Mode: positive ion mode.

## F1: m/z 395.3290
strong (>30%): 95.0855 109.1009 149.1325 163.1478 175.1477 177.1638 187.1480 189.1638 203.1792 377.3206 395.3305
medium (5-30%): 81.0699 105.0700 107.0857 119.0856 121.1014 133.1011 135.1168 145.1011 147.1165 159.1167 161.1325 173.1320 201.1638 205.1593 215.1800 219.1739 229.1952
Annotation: Composition C28H43O+; not identified further. Retention time: 6.5 min.
Peak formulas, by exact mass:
- 81.0699 = C6H9+
- 95.0855 = C7H11+
- 105.0700 = C8H9+
- 107.0857 = C8H11+
- 109.1009 = C8H13+
- 119.0856 = C9H11+
- 121.1014 = C9H13+
- 133.1011 = C10H13+
- 135.1168 = C10H15+
- 145.1011 = C11H13+
- 147.1165 = C11H15+
- 149.1325 = C11H17+
- 159.1167 = C12H15+
- 161.1325 = C12H17+
- 163.1478 = C12H19+
- 173.1320 = C13H17+
- 175.1477 = C13H19+
- 177.1638 = C13H21+
- 187.1480 = C14H19+
- 189.1638 = C14H21+
- 201.1638 = C15H21+
- 203.1792 = C15H23+
- 205.1593 = C14H21O+
- 215.1800 = C16H23+
- 219.1739 = C15H23O+
- 229.1952 = C17H25+
- 377.3206 = C28H41+
- 395.3305 = C28H43O+ precursor

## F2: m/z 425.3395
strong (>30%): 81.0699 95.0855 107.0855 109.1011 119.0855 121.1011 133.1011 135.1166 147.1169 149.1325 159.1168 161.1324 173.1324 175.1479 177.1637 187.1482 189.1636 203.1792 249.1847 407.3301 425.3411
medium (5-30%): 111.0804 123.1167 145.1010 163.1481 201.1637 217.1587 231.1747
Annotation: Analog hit: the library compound | CC(=CCCC(C)C1CCC2(C)C3=CCC4C(C)(C)C(=O)CCC4(C)C3CCC12C)C(=O)O | [M+H]+ | delta -30.0106 | -CH2O. That gives C29H44O2 ([M+H]+). The formula is firmer than the structure. Retention time: 6.4 min.
Peak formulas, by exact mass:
- 81.0699 = C6H9+
- 95.0855 = C7H11+
- 107.0855 = C8H11+
- 109.1011 = C8H13+
- 111.0804 = C7H11O+
- 119.0855 = C9H11+
- 121.1011 = C9H13+
- 123.1167 = C9H15+
- 133.1011 = C10H13+
- 135.1166 = C10H15+
- 145.1010 = C11H13+
- 147.1169 = C11H15+
- 149.1325 = C11H17+
- 159.1168 = C12H15+
- 161.1324 = C12H17+
- 163.1481 = C12H19+
- 173.1324 = C13H17+
- 175.1479 = C13H19+
- 177.1637 = C13H21+
- 187.1482 = C14H19+
- 189.1636 = C14H21+
- 201.1637 = C15H21+
- 203.1792 = C15H23+
- 217.1587 = C15H21O+
- 249.1847 = C16H25O2+
- 407.3301 = C29H43O+
- 425.3411 = C29H45O2+ precursor

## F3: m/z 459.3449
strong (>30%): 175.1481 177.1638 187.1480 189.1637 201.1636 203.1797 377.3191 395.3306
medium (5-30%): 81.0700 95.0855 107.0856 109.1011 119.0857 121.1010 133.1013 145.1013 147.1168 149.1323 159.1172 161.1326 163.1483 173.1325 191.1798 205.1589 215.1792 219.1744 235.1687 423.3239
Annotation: C29H47O4+; most likely C29H46O4 as [M+H]+. No structure assigned. Likely class: Prenol lipids. Retention time: 6.5 min.
Peak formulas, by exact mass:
- 81.0700 = C6H9+
- 95.0855 = C7H11+
- 107.0856 = C8H11+
- 109.1011 = C8H13+
- 119.0857 = C9H11+
- 121.1010 = C9H13+
- 133.1013 = C10H13+
- 145.1013 = C11H13+
- 147.1168 = C11H15+
- 149.1323 = C11H17+
- 159.1172 = C12H15+
- 161.1326 = C12H17+
- 163.1483 = C12H19+
- 173.1325 = C13H17+
- 175.1481 = C13H19+
- 177.1638 = C13H21+
- 187.1480 = C14H19+
- 189.1637 = C14H21+
- 191.1798 = C14H23+
- 201.1636 = C15H21+
- 203.1797 = C15H23+
- 205.1589 = C14H21O+
- 215.1792 = C16H23+
- 219.1744 = C15H23O+
- 235.1687 = C15H23O2+
- 377.3191 = C28H41+
- 395.3306 = C28H43O+

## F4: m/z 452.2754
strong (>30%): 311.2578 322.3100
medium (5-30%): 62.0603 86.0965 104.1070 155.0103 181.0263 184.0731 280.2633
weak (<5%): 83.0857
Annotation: Composition C21H43NO7P+; not identified further. Likely class: Glycerophospholipids. Retention time: 6.5 min.
Peak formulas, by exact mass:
- 62.0603 = C2H8NO+
- 83.0857 = C6H11+
- 86.0965 = C5H12N+
- 104.1070 = C5H14NO+
- 155.0103 = C3H8O5P+
- 181.0263 = C5H10O5P+
- 184.0731 = C5H15NO4P+
- 280.2633 = C18H34NO+
- 311.2578 = C19H35O3+

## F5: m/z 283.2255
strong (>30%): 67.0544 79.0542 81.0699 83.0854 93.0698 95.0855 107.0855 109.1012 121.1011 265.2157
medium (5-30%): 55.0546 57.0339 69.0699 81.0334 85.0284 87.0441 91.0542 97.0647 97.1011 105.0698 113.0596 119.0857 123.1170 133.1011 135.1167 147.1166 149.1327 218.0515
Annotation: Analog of FA 20:3;O2; mass difference -56.0262, -C3H4O. So [M+H]+ of C17H30O3. The formula is firmer than the structure. Retention time: 6.4 min.
Peak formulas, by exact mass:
- 55.0546 = C4H7+
- 57.0339 = C3H5O+
- 67.0544 = C5H7+
- 69.0699 = C5H9+
- 79.0542 = C6H7+
- 81.0334 = C5H5O+
- 81.0699 = C6H9+
- 83.0854 = C6H11+
- 85.0284 = C4H5O2+
- 91.0542 = C7H7+
- 93.0698 = C7H9+
- 95.0855 = C7H11+
- 97.0647 = C6H9O+
- 97.1011 = C7H13+
- 105.0698 = C8H9+
- 107.0855 = C8H11+
- 109.1012 = C8H13+
- 119.0857 = C9H11+
- 121.1011 = C9H13+
- 123.1170 = C9H15+
- 133.1011 = C10H13+
- 135.1167 = C10H15+
- 147.1166 = C11H15+
- 149.1327 = C11H17+

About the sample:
Organism or sample type: Gorilla gorilla
Acquired on: Q Exactive
Run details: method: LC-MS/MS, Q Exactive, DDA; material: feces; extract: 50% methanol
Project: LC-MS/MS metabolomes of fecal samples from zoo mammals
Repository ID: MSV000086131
